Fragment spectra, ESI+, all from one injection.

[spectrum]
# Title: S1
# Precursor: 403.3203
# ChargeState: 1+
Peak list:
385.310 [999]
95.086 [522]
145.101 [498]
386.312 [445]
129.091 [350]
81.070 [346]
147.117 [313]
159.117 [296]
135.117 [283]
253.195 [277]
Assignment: Ion formula C26H43O3+; adduct and structure open. Likely class: Steroids and steroid derivatives. Retention 249 s.
Peak assignments: m/z 81.070 C6H9+; m/z 95.086 C7H11+; m/z 129.091 C7H13O2+; m/z 135.117 C10H15+; m/z 145.101 C11H13+; m/z 147.117 C11H15+; m/z 159.117 C12H15+; m/z 385.310 C26H41O2+ loss of H2O

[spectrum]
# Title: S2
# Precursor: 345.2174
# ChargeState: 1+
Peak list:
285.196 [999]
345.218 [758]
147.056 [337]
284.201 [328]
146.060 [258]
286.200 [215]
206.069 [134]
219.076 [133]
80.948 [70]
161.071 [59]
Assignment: C20H29N2O3+; most likely C20H28N2O3 as [M+H]+. No structure assigned. Retention 263 s.
Peak assignments: m/z 146.060 C9H8NO+; m/z 147.056 C8H7N2O+; m/z 161.071 C9H9N2O+; m/z 206.069 C10H10N2O3+•; m/z 219.076 C11H11N2O3+; m/z 284.201 C19H26NO+ loss of CH3NO2; m/z 285.196 C18H25N2O+ loss of C2H4O2; m/z 345.218 precursor

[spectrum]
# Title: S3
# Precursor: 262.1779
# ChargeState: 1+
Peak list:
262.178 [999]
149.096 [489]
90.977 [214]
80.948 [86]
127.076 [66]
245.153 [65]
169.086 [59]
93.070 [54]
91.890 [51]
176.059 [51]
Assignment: Ion formula C14H25NNaO2+; adduct and structure open. Another ion of the same compound would help confirm this. Retention 264 s.
Peak assignments: m/z 93.070 C7H9+; m/z 127.076 C7H11O2+; m/z 149.096 C10H13O+; m/z 262.178 precursor

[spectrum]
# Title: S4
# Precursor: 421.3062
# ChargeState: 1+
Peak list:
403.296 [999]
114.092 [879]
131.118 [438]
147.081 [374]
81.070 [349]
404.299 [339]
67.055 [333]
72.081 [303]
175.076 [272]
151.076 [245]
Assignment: C24H41N2O4+; most likely C24H40N2O4 as [M+H]+. No structure assigned. Retention 276 s.
Peak assignments: m/z 67.055 C5H7+; m/z 72.081 C4H10N+; m/z 81.070 C6H9+; m/z 114.092 C6H12NO+; m/z 131.118 C6H15N2O+; m/z 147.081 C10H11O+; m/z 151.076 C9H11O2+; m/z 175.076 C11H11O2+; m/z 403.296 C24H39N2O3+ loss of H2O

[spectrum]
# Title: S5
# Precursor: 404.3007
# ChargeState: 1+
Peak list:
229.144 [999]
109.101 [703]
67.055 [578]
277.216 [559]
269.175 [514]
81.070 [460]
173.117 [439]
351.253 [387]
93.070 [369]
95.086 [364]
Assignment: C21H42NO6+; most likely C21H38O6 as [M+NH4]+. No structure assigned. Retention 278 s.
Peak assignments: m/z 67.055 C5H7+; m/z 81.070 C6H9+; m/z 93.070 C7H9+; m/z 95.086 C7H11+; m/z 109.101 C8H13+; m/z 173.117 C9H17O3+; m/z 229.144 C12H21O4+; m/z 277.216 C18H29O2+; m/z 351.253 C21H35O4+ loss of 2 H2O + NH3

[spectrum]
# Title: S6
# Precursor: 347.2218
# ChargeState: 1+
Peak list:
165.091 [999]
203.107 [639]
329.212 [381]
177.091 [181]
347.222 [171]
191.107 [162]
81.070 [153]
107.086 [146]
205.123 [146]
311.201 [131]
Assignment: Ion formula C21H31O4+; adduct and structure open. Retention 286 s.
Peak assignments: m/z 81.070 C6H9+; m/z 107.086 C8H11+; m/z 165.091 C10H13O2+; m/z 177.091 C11H13O2+; m/z 191.107 C12H15O2+; m/z 203.107 C13H15O2+; m/z 205.123 C13H17O2+; m/z 311.201 C21H27O2+ loss of 2 H2O; m/z 329.212 C21H29O3+ loss of H2O; m/z 347.222 precursor

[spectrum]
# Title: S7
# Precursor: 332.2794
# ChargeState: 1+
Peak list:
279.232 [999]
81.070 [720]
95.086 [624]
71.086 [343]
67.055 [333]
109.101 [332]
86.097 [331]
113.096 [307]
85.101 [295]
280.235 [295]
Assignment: Ion formula C18H38NO4+; adduct and structure open. Retention 287 s.
Peak assignments: m/z 67.055 C5H7+; m/z 71.086 C5H11+; m/z 81.070 C6H9+; m/z 85.101 C6H13+; m/z 95.086 C7H11+; m/z 109.101 C8H13+; m/z 113.096 C7H13O+; m/z 279.232 C18H31O2+ loss of 2 H2O + NH3

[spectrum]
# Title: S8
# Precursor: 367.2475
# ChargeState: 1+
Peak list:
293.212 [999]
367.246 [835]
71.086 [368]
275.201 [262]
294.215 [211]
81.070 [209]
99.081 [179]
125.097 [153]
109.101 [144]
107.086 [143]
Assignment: Ion formula C21H35O5+; adduct and structure open. Retention 290 s.
Peak assignments: m/z 71.086 C5H11+; m/z 81.070 C6H9+; m/z 99.081 C6H11O+; m/z 107.086 C8H11+; m/z 109.101 C8H13+; m/z 125.097 C8H13O+; m/z 275.201 C18H27O2+ loss of C3H8O3; m/z 293.212 C18H29O3+ loss of C3H6O2; m/z 367.246 precursor

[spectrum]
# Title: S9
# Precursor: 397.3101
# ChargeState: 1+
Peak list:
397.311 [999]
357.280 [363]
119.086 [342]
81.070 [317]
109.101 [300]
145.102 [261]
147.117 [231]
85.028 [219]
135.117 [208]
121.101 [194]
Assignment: Ion formula C27H41O2+; adduct and structure open. Likely class: Steroids and steroid derivatives. Retention 301 s.
Peak assignments: m/z 81.070 C6H9+; m/z 85.028 C4H5O2+; m/z 109.101 C8H13+; m/z 119.086 C9H11+; m/z 121.101 C9H13+; m/z 135.117 C10H15+; m/z 145.102 C11H13+; m/z 147.117 C11H15+; m/z 357.280 C24H37O2+ loss of C3H4; m/z 397.311 precursor

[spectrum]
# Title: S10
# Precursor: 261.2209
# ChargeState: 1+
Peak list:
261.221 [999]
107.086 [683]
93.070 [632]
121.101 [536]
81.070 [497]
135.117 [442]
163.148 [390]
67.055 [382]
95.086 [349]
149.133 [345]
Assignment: Ion formula C18H29O+; adduct and structure open. Retention 302 s.
Peak assignments: m/z 67.055 C5H7+; m/z 81.070 C6H9+; m/z 93.070 C7H9+; m/z 95.086 C7H11+; m/z 107.086 C8H11+; m/z 121.101 C9H13+; m/z 135.117 C10H15+; m/z 149.133 C11H17+; m/z 163.148 C12H19+ loss of C6H10O; m/z 261.221 precursor

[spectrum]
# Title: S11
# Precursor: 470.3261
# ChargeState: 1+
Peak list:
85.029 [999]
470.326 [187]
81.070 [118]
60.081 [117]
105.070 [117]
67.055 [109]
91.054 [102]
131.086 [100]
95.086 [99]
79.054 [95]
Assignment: Ion formula C29H44NO4+; adduct and structure open. Likely class: Fatty Acyls. Retention 308 s.
Peak assignments: m/z 60.081 C3H10N+; m/z 67.055 C5H7+; m/z 79.054 C6H7+; m/z 81.070 C6H9+; m/z 85.029 C4H5O2+; m/z 91.054 C7H7+; m/z 95.086 C7H11+; m/z 105.070 C8H9+; m/z 131.086 C10H11+; m/z 470.326 precursor

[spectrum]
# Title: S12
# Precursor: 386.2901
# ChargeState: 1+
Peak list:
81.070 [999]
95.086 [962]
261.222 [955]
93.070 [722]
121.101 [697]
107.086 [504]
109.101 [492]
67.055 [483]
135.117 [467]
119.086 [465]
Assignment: Ion formula C21H40NO5+; adduct and structure open. Likely class: Fatty Acyls. Retention 308 s.
Peak assignments: m/z 67.055 C5H7+; m/z 81.070 C6H9+; m/z 93.070 C7H9+; m/z 95.086 C7H11+; m/z 107.086 C8H11+; m/z 109.101 C8H13+; m/z 119.086 C9H11+; m/z 121.101 C9H13+; m/z 135.117 C10H15+; m/z 261.222 C18H29O+

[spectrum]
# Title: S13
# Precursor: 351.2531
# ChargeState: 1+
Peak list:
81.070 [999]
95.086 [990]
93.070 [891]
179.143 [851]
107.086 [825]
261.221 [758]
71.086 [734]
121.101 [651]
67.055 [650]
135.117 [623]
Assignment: Ion formula C21H35O4+; adduct and structure open. Retention 312 s.
Peak assignments: m/z 67.055 C5H7+; m/z 71.086 C5H11+; m/z 81.070 C6H9+; m/z 93.070 C7H9+; m/z 95.086 C7H11+; m/z 107.086 C8H11+; m/z 121.101 C9H13+; m/z 135.117 C10H15+; m/z 179.143 C12H19O+; m/z 261.221 C18H29O+ loss of C3H6O3

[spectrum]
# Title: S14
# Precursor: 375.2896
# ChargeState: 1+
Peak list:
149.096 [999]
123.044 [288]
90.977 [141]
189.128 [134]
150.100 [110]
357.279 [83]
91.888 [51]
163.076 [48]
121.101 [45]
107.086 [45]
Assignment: Ion formula probably C24H39O3+. Retention 318 s.
Peak assignments: m/z 107.086 C8H11+; m/z 121.101 C9H13+; m/z 123.044 C7H7O2+; m/z 149.096 C10H13O+; m/z 163.076 C10H11O2+; m/z 189.128 C13H17O+; m/z 357.279 C24H37O2+ loss of H2O

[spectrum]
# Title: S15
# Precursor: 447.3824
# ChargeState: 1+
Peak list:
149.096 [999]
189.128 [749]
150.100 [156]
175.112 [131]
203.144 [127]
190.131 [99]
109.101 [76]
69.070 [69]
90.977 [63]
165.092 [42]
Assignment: C29H51O3+; most likely C29H50O3 as [M+H]+. No structure assigned. Likely class: Prenol lipids. Retention 318 s.
Candidates for C29H50O3 [M+H]+, with the chance of each: 13-hydroxy-alpha-tocopherol, Cc1c(C)c2c(c(C)c1O)CCC(C)(CCCC(C)CCCC(C)CCCC(C)CO)O2 0.07; Cc1c(C)c2c(c(C)c1O)CCC(C)(CCCC(C)CCCC(C)CCCC(C)(C)O)O2 0.05; Tocopherylquinone, CC1=C(C)C(=O)C(CCC(C)(O)CCCC(C)CCCC(C)CCCC(C)C)=C(C)C1=O 0.03; none of these 0.85
Peak assignments: m/z 69.070 C5H9+; m/z 109.101 C8H13+; m/z 149.096 C10H13O+; m/z 165.092 C10H13O2+; m/z 175.112 C12H15O+; m/z 189.128 C13H17O+; m/z 203.144 C14H19O+

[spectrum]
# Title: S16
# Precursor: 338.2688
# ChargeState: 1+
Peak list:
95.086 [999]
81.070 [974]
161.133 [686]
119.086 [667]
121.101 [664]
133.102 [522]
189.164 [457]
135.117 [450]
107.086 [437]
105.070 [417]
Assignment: Ion formula C20H36NO3+; adduct and structure open. Retention 325 s.
Peak assignments: m/z 81.070 C6H9+; m/z 95.086 C7H11+; m/z 105.070 C8H9+; m/z 107.086 C8H11+; m/z 119.086 C9H11+; m/z 121.101 C9H13+; m/z 133.102 C10H13+; m/z 135.117 C10H15+; m/z 161.133 C12H17+; m/z 189.164 C14H21+

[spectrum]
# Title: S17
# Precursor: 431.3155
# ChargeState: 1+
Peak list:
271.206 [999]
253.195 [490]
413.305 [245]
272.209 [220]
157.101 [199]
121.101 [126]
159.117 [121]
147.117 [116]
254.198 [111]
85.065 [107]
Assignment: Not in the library, but it fragments like diosgenin (CC1CCC2(OC1)OC1CC3C4CC=C5CC(O)CCC5(C)C4CCC3(C)C1C2C) offset by +15.9949 = +O. Ion C27H43O4+, neutral C27H42O4. Likely change: an extra oxygen (hydroxylated or oxidized form). The link is tentative. Retention 333 s.
Peak assignments: m/z 121.101 C9H13+; m/z 147.117 C11H15+; m/z 157.101 C12H13+; m/z 159.117 C12H15+; m/z 253.195 C19H25+; m/z 271.206 C19H27O+

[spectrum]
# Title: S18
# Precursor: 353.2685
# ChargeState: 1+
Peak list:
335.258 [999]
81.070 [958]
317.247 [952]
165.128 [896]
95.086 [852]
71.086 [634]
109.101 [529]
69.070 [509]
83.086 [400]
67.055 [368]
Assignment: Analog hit: FA 18:2;O | [M+H]+ | delta +56.0262 | +C3H4O. So [M+H]+ of C21H36O4. The link is tentative. Retention 345 s.
Peak assignments: m/z 67.055 C5H7+; m/z 69.070 C5H9+; m/z 71.086 C5H11+; m/z 81.070 C6H9+; m/z 83.086 C6H11+; m/z 95.086 C7H11+; m/z 109.101 C8H13+; m/z 165.128 C11H17O+; m/z 317.247 C21H33O2+ loss of 2 H2O; m/z 335.258 C21H35O3+ loss of H2O

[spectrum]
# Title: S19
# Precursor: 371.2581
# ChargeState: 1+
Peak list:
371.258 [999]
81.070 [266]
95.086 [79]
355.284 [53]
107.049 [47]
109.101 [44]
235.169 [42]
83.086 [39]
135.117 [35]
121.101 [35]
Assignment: Ion formula C24H35O3+; adduct and structure open. Likely class: Steroids and steroid derivatives. Retention 346 s.
Peak assignments: m/z 81.070 C6H9+; m/z 83.086 C6H11+; m/z 95.086 C7H11+; m/z 107.049 C7H7O+; m/z 109.101 C8H13+; m/z 121.101 C9H13+; m/z 135.117 C10H15+; m/z 235.169 C15H23O2+; m/z 371.258 precursor

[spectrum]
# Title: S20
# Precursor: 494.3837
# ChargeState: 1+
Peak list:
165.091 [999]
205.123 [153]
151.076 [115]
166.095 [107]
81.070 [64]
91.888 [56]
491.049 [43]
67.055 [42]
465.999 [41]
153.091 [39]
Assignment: C29H52NO5+; most likely C29H48O5 as [M+NH4]+. No structure assigned. Likely class: Prenol lipids. Retention 347 s.
Candidates for C29H48O5 [M+NH4]+, with the chance of each: Cc1c(C)c2c(c(C)c1O)CCC(C)(CCCC(C)CCCC(C)(O)CCCC(C)C(=O)O)O2 (in silico) 0.16; none of these 0.84
Peak assignments: m/z 67.055 C5H7+; m/z 81.070 C6H9+; m/z 151.076 C9H11O2+; m/z 165.091 C10H13O2+; m/z 205.123 C13H17O2+

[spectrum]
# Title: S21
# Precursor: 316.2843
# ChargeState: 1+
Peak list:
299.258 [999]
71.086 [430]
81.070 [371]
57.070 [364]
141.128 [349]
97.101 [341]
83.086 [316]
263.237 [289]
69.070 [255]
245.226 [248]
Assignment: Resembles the [M+NH4]+ spectrum of Nephromopsic acid (CCCCCCCCCCCCCC1OC(=O)C(C)C1C(=O)O, m/z 344.2795); the precursor differs by -CO. That gives C18H34O3 ([M+NH4]+). The formula is firmer than the structure. Retention 367 s.
Peak assignments: m/z 57.070 C4H9+; m/z 69.070 C5H9+; m/z 71.086 C5H11+; m/z 81.070 C6H9+; m/z 83.086 C6H11+; m/z 97.101 C7H13+; m/z 245.226 C18H29+ loss of H9NO3; m/z 263.237 C18H31O+ loss of 2 H2O + NH3; m/z 299.258 C18H35O3+ loss of NH3

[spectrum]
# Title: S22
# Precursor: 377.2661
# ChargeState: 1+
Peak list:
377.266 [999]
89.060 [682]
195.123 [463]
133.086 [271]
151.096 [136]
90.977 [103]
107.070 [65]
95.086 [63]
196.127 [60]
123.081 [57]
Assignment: Ion formula C21H38NaO4+; adduct and structure open. Another ion of the same compound would help confirm this. Retention 379 s.
Peak assignments: m/z 95.086 C7H11+; m/z 107.070 C4H11O3+; m/z 123.081 C8H11O+; m/z 151.096 C6H15O4+; m/z 377.266 precursor

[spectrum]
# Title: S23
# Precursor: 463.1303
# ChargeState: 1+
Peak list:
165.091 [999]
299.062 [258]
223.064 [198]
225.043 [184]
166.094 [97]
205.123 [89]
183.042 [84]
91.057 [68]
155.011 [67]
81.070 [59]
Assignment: Ion formula C23H22F3N2O3S+; adduct and structure open. Retention 384 s.
Peak assignments: m/z 81.070 C6H9+; m/z 91.057 C4H11S+; m/z 155.011 C8H2F3+; m/z 165.091 C10H13O2+; m/z 183.042 C10H6F3+; m/z 299.062 C16H13NO3S+•

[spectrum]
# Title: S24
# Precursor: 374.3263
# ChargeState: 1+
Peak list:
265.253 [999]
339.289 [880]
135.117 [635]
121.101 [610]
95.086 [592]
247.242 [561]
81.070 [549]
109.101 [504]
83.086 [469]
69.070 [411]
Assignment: Tentative: MG 18:1 (C21H40O4, [M+NH4]+). Class: monoacylglycerol. Retention 402 s.
Peak assignments: m/z 81.070 C6H9+; m/z 83.086 C6H11+; m/z 95.086 C7H11+; m/z 109.101 C8H13+; m/z 121.101 C9H13+; m/z 135.117 C10H15+; m/z 247.242 C18H31+; m/z 265.253 C18H33O+; m/z 339.289 C21H39O3+ loss of H2O + NH3

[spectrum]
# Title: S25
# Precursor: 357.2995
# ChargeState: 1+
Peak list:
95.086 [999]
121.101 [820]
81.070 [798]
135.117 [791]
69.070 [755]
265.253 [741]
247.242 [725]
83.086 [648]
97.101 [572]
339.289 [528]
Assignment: [M+H]+ of MG 18:1, C21H40O4. Retention 409 s.
Peak assignments: m/z 69.070 C5H9+; m/z 81.070 C6H9+; m/z 83.086 C6H11+; m/z 95.086 C7H11+; m/z 97.101 C7H13+; m/z 121.101 C9H13+; m/z 135.117 C10H15+; m/z 247.242 C18H31+; m/z 265.253 C18H33O+ loss of C3H8O3; m/z 339.289 C21H39O3+ loss of H2O

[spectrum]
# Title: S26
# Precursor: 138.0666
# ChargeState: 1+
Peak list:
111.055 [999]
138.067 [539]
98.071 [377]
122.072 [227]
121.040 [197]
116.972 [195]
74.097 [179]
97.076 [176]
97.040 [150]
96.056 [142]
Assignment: Ion formula C6H8N3O+; adduct and structure open. Retention 414 s.
Peak assignments: m/z 96.056 C4H6N3+ loss of C2H2O; m/z 97.040 C4H5N2O+ loss of C2H3N; m/z 111.055 C5H7N2O+ loss of HCN; m/z 121.040 C6H5N2O+ loss of NH3; m/z 138.067 precursor
